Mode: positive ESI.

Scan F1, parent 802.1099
126.1455 ... 33
210.1741 ... 35
277.0342 ... 1000 "C13H9O7+"
281.2423 ... 34
287.9967 ... 38
303.0134 ... 317
345.0259 ... 192 "C16H9O9+"
378.8142 ... 34
425.9030 ... 36
781.2903 ... 38
-> Ion C34H28NO22+, likely [M+NH4]+ of C34H24O22; structure open. Confidence 0.96. Eluted at 2.0 min.
Ranked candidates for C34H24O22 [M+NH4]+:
Pedunculagin, O=C1OCC2OC(O)C3OC(=O)c4cc(O)c(O)c(O)c4-c4c(cc(O)c(O)c4O)C(=O)OC3C2OC(=O)c2cc(O)c(O)c(O)c2-c2c1cc(O)c(O)c2O 53%
Casuariin, O=C1OCC(O)C(C2OC(=O)c3cc(O)c(O)c(O)c3-c3c(O)c(O)c(O)c4c3C(=O)OC2C4O)OC(=O)c2cc(O)c(O)c(O)c2-c2c1cc(O)c(O)c2O 8%
something else 39%

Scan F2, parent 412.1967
98.0968 ... 38
124.1122 ... 1000 "C8H14N+"
127.0391 ... 107
142.1226 ... 91 "C8H16NO+"
268.1537 ... 44 "C14H22NO4+"
286.1648 ... 323 "C14H24NO5+"
412.1966 ... 334 "C20H30NO8+ (precursor)"
-> Ion formula C20H30NO8+; adduct and structure open. Confidence 0.97. Eluted at 2.0 min.

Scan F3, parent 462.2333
59.0500 ... 76 "C3H7O+"
69.0346 ... 26
85.0654 ... 45 "C5H9O+"
125.0964 ... 289 "C8H13O+"
127.0390 ... 79
142.1227 ... 1000 "C8H16NO+"
156.1383 ... 469 "C9H18NO+"
157.1221 ... 53 "C9H17O2+"
174.1490 ... 497 "C9H20NO2+"
401.9669 ... 28
-> Ion formula probably C21H36NO10+. Confidence 0.82. Eluted at 2.0 min.

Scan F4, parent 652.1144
80.9394 ... 22
124.0881 ... 22
127.0393 ... 34
153.0183 ... 111 "C7H5O4+"
165.1418 ... 23
194.1484 ... 26
272.0206 ... 29
277.0342 ... 1000 "C13H9O7+"
303.0130 ... 131
321.0245 ... 51 "C14H9O9+"
336.3741 ... 21
336.4147 ... 58
612.1302 ... 30
648.9954 ... 24
-> Ion C27H26NO18+, likely [M+NH4]+ of C27H22O18; structure open. Confidence 0.98. Eluted at 2.1 min.
Ranked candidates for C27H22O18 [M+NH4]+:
Strictinin, O=C(OC1OC2COC(=O)c3cc(O)c(O)c(O)c3-c3c(cc(O)c(O)c3O)C(=O)OC2C(O)C1O)c1cc(O)c(O)c(O)c1 10%
sanguiin h4, O=C(OC1OC(CO)C(O)C2OC(=O)c3cc(O)c(O)c(O)c3-c3c(cc(O)c(O)c3O)C(=O)OC12)c1cc(O)c(O)c(O)c1 5%
O=C(OC1C(O)OC2COC(=O)c3cc(O)c(O)c(O)c3-c3c(cc(O)c(O)c3O)C(=O)OC2C1O)c1cc(O)c(O)c(O)c1 4%
Hippomannin A, O=CC(OC(=O)c1cc(O)c(O)c(O)c1)C(O)C1OC(=O)c2cc(O)c(O)c(O)c2-c2c(cc(O)c(O)c2O)C(=O)OCC1O 4%
something else 77%

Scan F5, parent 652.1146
153.0179 ... 117 "C7H5O4+"
175.0893 ... 25
194.7937 ... 27
201.2560 ... 22
277.0342 ... 1000 "C13H9O7+"
303.0139 ... 132
321.0249 ... 37
336.3311 ... 63
336.3985 ... 26
560.7055 ... 28
-> Ion C27H26NO18+, likely [M+NH4]+ of C27H22O18; structure open. Confidence 0.98. Eluted at 2.1 min.
Ranked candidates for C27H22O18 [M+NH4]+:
Strictinin, O=C(OC1OC2COC(=O)c3cc(O)c(O)c(O)c3-c3c(cc(O)c(O)c3O)C(=O)OC2C(O)C1O)c1cc(O)c(O)c(O)c1 10%
sanguiin h4, O=C(OC1OC(CO)C(O)C2OC(=O)c3cc(O)c(O)c(O)c3-c3c(cc(O)c(O)c3O)C(=O)OC12)c1cc(O)c(O)c(O)c1 5%
O=C(OC1C(O)OC2COC(=O)c3cc(O)c(O)c(O)c3-c3c(cc(O)c(O)c3O)C(=O)OC2C1O)c1cc(O)c(O)c(O)c1 4%
Hippomannin A, O=CC(OC(=O)c1cc(O)c(O)c(O)c1)C(O)C1OC(=O)c2cc(O)c(O)c(O)c2-c2c(cc(O)c(O)c2O)C(=O)OCC1O 4%
something else 77%

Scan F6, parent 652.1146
74.9311 ... 25
127.0391 ... 48
153.0180 ... 127
277.0339 ... 1000 "C13H9O7+"
303.0132 ... 111
321.0238 ... 43 "C14H9O9+"
336.3672 ... 56
336.4057 ... 79
401.3151 ... 33
465.0667 ... 47 "C20H17O13+"
518.7047 ... 33
-> [M+NH4]+, C27H22O18, Oc1c(O)c(O)cc2c1-c1c(cc(O)c(O)c1O)C(=O)OC1C(O)C(COC2=O)OC(OC(=O)c2cc(O)c(O)c(O)c2)C1O, Corilagin [level 2] Stereochemistry is not determined. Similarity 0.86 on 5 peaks. Eluted at 2.1 min.

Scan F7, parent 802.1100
277.0340 ... 1000 "C13H9O7+"
303.0135 ... 291
336.3898 ... 34
345.0245 ... 137 "C16H9O9+"
465.0660 ... 37
478.4195 ... 22
-> Ion C34H28NO22+, likely [M+NH4]+ of C34H24O22; structure open. Likely class: Tannins. Confidence 0.97. Eluted at 2.3 min.
Ranked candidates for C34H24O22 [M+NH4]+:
Pedunculagin, O=C1OCC2OC(O)C3OC(=O)c4cc(O)c(O)c(O)c4-c4c(cc(O)c(O)c4O)C(=O)OC3C2OC(=O)c2cc(O)c(O)c(O)c2-c2c1cc(O)c(O)c2O 53%
Casuariin, O=C1OCC(O)C(C2OC(=O)c3cc(O)c(O)c(O)c3-c3c(O)c(O)c(O)c4c3C(=O)OC2C4O)OC(=O)c2cc(O)c(O)c(O)c2-c2c1cc(O)c(O)c2O 8%
something else 39%

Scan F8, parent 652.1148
88.9979 ... 22
153.0184 ... 194 "C7H5O4+"
277.0341 ... 1000 "C13H9O7+"
303.0140 ... 149
321.0235 ... 35
336.3720 ... 33
336.4056 ... 40
-> Ion C27H26NO18+, likely [M+NH4]+ of C27H22O18; structure open. Confidence 0.99. Eluted at 2.3 min.
Ranked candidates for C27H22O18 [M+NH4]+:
Strictinin, O=C(OC1OC2COC(=O)c3cc(O)c(O)c(O)c3-c3c(cc(O)c(O)c3O)C(=O)OC2C(O)C1O)c1cc(O)c(O)c(O)c1 10%
sanguiin h4, O=C(OC1OC(CO)C(O)C2OC(=O)c3cc(O)c(O)c(O)c3-c3c(cc(O)c(O)c3O)C(=O)OC12)c1cc(O)c(O)c(O)c1 5%
O=C(OC1C(O)OC2COC(=O)c3cc(O)c(O)c(O)c3-c3c(cc(O)c(O)c3O)C(=O)OC2C1O)c1cc(O)c(O)c(O)c1 4%
Hippomannin A, O=CC(OC(=O)c1cc(O)c(O)c(O)c1)C(O)C1OC(=O)c2cc(O)c(O)c(O)c2-c2c(cc(O)c(O)c2O)C(=O)OCC1O 4%
something else 77%

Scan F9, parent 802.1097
69.0342 ... 22
127.0393 ... 29
277.0341 ... 1000 "C13H9O7+"
303.0132 ... 317
321.0243 ... 23
345.0234 ... 186 "C16H9O9+"
447.0543 ... 32
465.0667 ... 36
-> Ion C34H28NO22+, likely [M+NH4]+ of C34H24O22; structure open. Likely class: Tannins. Confidence 0.99. Eluted at 2.3 min.
Ranked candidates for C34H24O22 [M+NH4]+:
Pedunculagin, O=C1OCC2OC(O)C3OC(=O)c4cc(O)c(O)c(O)c4-c4c(cc(O)c(O)c4O)C(=O)OC3C2OC(=O)c2cc(O)c(O)c(O)c2-c2c1cc(O)c(O)c2O 53%
Casuariin, O=C1OCC(O)C(C2OC(=O)c3cc(O)c(O)c(O)c3-c3c(O)c(O)c(O)c4c3C(=O)OC2C4O)OC(=O)c2cc(O)c(O)c(O)c2-c2c1cc(O)c(O)c2O 8%
something else 39%

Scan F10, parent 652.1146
127.0391 ... 30
153.0181 ... 173 "C7H5O4+"
244.8287 ... 29
269.2831 ... 25
277.0341 ... 1000 "C13H9O7+"
297.0590 ... 26
303.0128 ... 137
321.0244 ... 44 "C14H9O9+"
336.3718 ... 53
336.4057 ... 41
465.1425 ... 24
546.0425 ... 29
-> Ion C27H26NO18+, likely [M+NH4]+ of C27H22O18; structure open. Confidence 0.98. Eluted at 2.3 min.
Ranked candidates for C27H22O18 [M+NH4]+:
Strictinin, O=C(OC1OC2COC(=O)c3cc(O)c(O)c(O)c3-c3c(cc(O)c(O)c3O)C(=O)OC2C(O)C1O)c1cc(O)c(O)c(O)c1 10%
sanguiin h4, O=C(OC1OC(CO)C(O)C2OC(=O)c3cc(O)c(O)c(O)c3-c3c(cc(O)c(O)c3O)C(=O)OC12)c1cc(O)c(O)c(O)c1 5%
O=C(OC1C(O)OC2COC(=O)c3cc(O)c(O)c(O)c3-c3c(cc(O)c(O)c3O)C(=O)OC2C1O)c1cc(O)c(O)c(O)c1 4%
Hippomannin A, O=CC(OC(=O)c1cc(O)c(O)c(O)c1)C(O)C1OC(=O)c2cc(O)c(O)c(O)c2-c2c(cc(O)c(O)c2O)C(=O)OCC1O 4%
something else 77%

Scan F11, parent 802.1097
85.0287 ... 25
127.0391 ... 25
277.0341 ... 1000 "C13H9O7+"
303.0137 ... 368
345.0230 ... 187 "C16H9O9+"
447.0556 ... 23
465.0641 ... 39
-> Ion C34H28NO22+, likely [M+NH4]+ of C34H24O22; structure open. Likely class: Tannins. Confidence 0.99. Eluted at 2.3 min.
Ranked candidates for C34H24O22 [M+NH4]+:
Pedunculagin, O=C1OCC2OC(O)C3OC(=O)c4cc(O)c(O)c(O)c4-c4c(cc(O)c(O)c4O)C(=O)OC3C2OC(=O)c2cc(O)c(O)c(O)c2-c2c1cc(O)c(O)c2O 53%
Casuariin, O=C1OCC(O)C(C2OC(=O)c3cc(O)c(O)c(O)c3-c3c(O)c(O)c(O)c4c3C(=O)OC2C4O)OC(=O)c2cc(O)c(O)c(O)c2-c2c1cc(O)c(O)c2O 8%
something else 39%

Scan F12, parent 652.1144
127.0396 ... 56
153.0183 ... 220
180.0407 ... 21
195.1848 ... 23
277.0343 ... 1000 "C13H9O7+"
277.0644 ... 55
303.0135 ... 198
321.0229 ... 35 "C14H9O9+"
425.1279 ... 25
465.0669 ... 37 "C20H17O13+"
-> [M+NH4]+, C27H22O18, O=C(OC1OC2COC(=O)c3cc(O)c(O)c(O)c3-c3c(cc(O)c(O)c3O)C(=O)OC(C2O)C1O)c1cc(O)c(O)c(O)c1, Corilagin [level 2] Stereochemistry is not determined. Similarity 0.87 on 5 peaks. Eluted at 2.3 min.

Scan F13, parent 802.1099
74.9430 ... 21
81.0348 ... 24
266.8695 ... 24
277.0341 ... 1000 "C13H9O7+"
299.9607 ... 21
303.0135 ... 321
321.0233 ... 31
345.0228 ... 127 "C16H9O9+"
420.6579 ... 22
465.0645 ... 32
468.2868 ... 21
488.7343 ... 23
560.4904 ... 24
746.8871 ... 30
-> Ion C34H28NO22+, likely [M+NH4]+ of C34H24O22; structure open. Confidence 0.97. Eluted at 2.3 min.
Ranked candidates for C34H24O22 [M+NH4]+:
Pedunculagin, O=C1OCC2OC(O)C3OC(=O)c4cc(O)c(O)c(O)c4-c4c(cc(O)c(O)c4O)C(=O)OC3C2OC(=O)c2cc(O)c(O)c(O)c2-c2c1cc(O)c(O)c2O 53%
Casuariin, O=C1OCC(O)C(C2OC(=O)c3cc(O)c(O)c(O)c3-c3c(O)c(O)c(O)c4c3C(=O)OC2C4O)OC(=O)c2cc(O)c(O)c(O)c2-c2c1cc(O)c(O)c2O 8%
something else 39%

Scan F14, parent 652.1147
127.0388 ... 29
153.0180 ... 171
277.0340 ... 1000 "C13H9O7+"
299.2375 ... 22
303.0128 ... 169
321.0235 ... 45 "C14H9O9+"
465.0680 ... 35 "C20H17O13+"
470.9507 ... 22
495.0883 ... 20
619.7977 ... 20
644.3361 ... 21
-> Level 2: Corilagin | C27H22O18 | [M+NH4]+ | O=C(OC1OC2COC(=O)c3cc(O)c(O)c(O)c3-c3c(cc(O)c(O)c3O)C(=O)OC(C2O)C1O)c1cc(O)c(O)c(O)c1 A positional isomer or stereoisomer could give the same spectrum. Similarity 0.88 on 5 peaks. Eluted at 2.3 min.

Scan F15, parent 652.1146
127.0391 ... 40
153.0181 ... 148
176.0799 ... 24
223.9578 ... 23
228.2733 ... 22
277.0342 ... 1000 "C13H9O7+"
303.0132 ... 212
321.0237 ... 44 "C14H9O9+"
465.0667 ... 27 "C20H17O13+"
-> C27H22O18, seen as [M+NH4]+. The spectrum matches Corilagin, O=C(OC1OC2COC(=O)c3cc(O)c(O)c(O)c3-c3c(cc(O)c(O)c3O)C(=O)OC(C2O)C1O)c1cc(O)c(O)c(O)c1 (MSI level 2). No standard was run, so an isomer is possible. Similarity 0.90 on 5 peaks. Eluted at 2.3 min.

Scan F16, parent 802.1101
74.9472 ... 28
187.9761 ... 34
277.0340 ... 1000 "C13H9O7+"
303.0126 ... 309
345.0240 ... 138 "C16H9O9+"
767.5190 ... 38
-> Ion C34H28NO22+, likely [M+NH4]+ of C34H24O22; structure open. Confidence 0.97. Eluted at 2.3 min.
Ranked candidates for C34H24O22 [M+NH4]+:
Pedunculagin, O=C1OCC2OC(O)C3OC(=O)c4cc(O)c(O)c(O)c4-c4c(cc(O)c(O)c4O)C(=O)OC3C2OC(=O)c2cc(O)c(O)c(O)c2-c2c1cc(O)c(O)c2O 53%
Casuariin, O=C1OCC(O)C(C2OC(=O)c3cc(O)c(O)c(O)c3-c3c(O)c(O)c(O)c4c3C(=O)OC2C4O)OC(=O)c2cc(O)c(O)c(O)c2-c2c1cc(O)c(O)c2O 8%
something else 39%

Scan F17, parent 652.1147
127.0391 ... 29
153.0181 ... 137
259.0230 ... 21
277.0343 ... 1000 "C13H9O7+"
303.0135 ... 169
321.0229 ... 39 "C14H9O9+"
336.3483 ... 35
336.3849 ... 40
384.7936 ... 22
447.0551 ... 26
465.0674 ... 52 "C20H17O13+"
-> [M+NH4]+, C27H22O18, O=C(OC1OC2COC(=O)c3cc(O)c(O)c(O)c3-c3c(cc(O)c(O)c3O)C(=O)OC(C2O)C1O)c1cc(O)c(O)c(O)c1, Corilagin [level 2] Isomers are not excluded. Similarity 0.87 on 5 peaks. Eluted at 2.3 min.

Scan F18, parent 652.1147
127.0387 ... 35
153.0185 ... 129 "C7H5O4+"
277.0342 ... 1000 "C13H9O7+"
277.0644 ... 48
303.0128 ... 155
336.3593 ... 55
446.9886 ... 25
447.0529 ... 26
465.0660 ... 49 "C20H17O13+"
647.7458 ... 26
-> Ion C27H26NO18+, likely [M+NH4]+ of C27H22O18; structure open. Confidence 0.99. Eluted at 2.4 min.
Ranked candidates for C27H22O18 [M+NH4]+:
Strictinin, O=C(OC1OC2COC(=O)c3cc(O)c(O)c(O)c3-c3c(cc(O)c(O)c3O)C(=O)OC2C(O)C1O)c1cc(O)c(O)c(O)c1 10%
sanguiin h4, O=C(OC1OC(CO)C(O)C2OC(=O)c3cc(O)c(O)c(O)c3-c3c(cc(O)c(O)c3O)C(=O)OC12)c1cc(O)c(O)c(O)c1 5%
O=C(OC1C(O)OC2COC(=O)c3cc(O)c(O)c(O)c3-c3c(cc(O)c(O)c3O)C(=O)OC2C1O)c1cc(O)c(O)c(O)c1 4%
Hippomannin A, O=CC(OC(=O)c1cc(O)c(O)c(O)c1)C(O)C1OC(=O)c2cc(O)c(O)c(O)c2-c2c(cc(O)c(O)c2O)C(=O)OCC1O 4%
something else 77%

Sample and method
Source: Punica granatum
Mass spectrometer: Orbitrap Fusion
Study design: Survey of n-butanol extracts of many plant species and tissues (leaf, stem, flower) collected from a botanical garden, analysed by LC-MS/MS for plant peptides and metabolites. Each species and tissue is mostly a single extract, so the design does not support matched comparisons.
Run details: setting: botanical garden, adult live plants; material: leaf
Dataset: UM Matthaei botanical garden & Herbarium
Keywords: Plant peptides
